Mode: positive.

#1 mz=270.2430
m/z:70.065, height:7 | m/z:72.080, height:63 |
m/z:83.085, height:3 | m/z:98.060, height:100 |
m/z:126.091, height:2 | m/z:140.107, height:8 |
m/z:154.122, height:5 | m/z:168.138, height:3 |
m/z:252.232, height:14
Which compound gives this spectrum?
Ion C16H32NO2+, likely [M+H]+ of C16H31NO2; structure open. (p = 0.99). Elutes at 697 s.
Possible structures for C16H31NO2 [M+H]+ (probability): O=C(CCCCCCCCCCCO)N1CCCC1 (in silico), p=0.12; 3-hydroxy-1-pyrrolidin-1-yldodecan-1-one, CCCCCCCCCC(O)CC(=O)N1CCCC1 (in silico), p=0.04; none of these, p=0.84

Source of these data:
Sample origin: Piper
Instrument: Orbitrap ID-X
Preparation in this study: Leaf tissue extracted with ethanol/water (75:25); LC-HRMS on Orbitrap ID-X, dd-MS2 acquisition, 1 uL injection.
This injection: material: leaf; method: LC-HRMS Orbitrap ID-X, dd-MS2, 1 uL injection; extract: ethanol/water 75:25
Study: Piper Plants LC-HRMS Screening
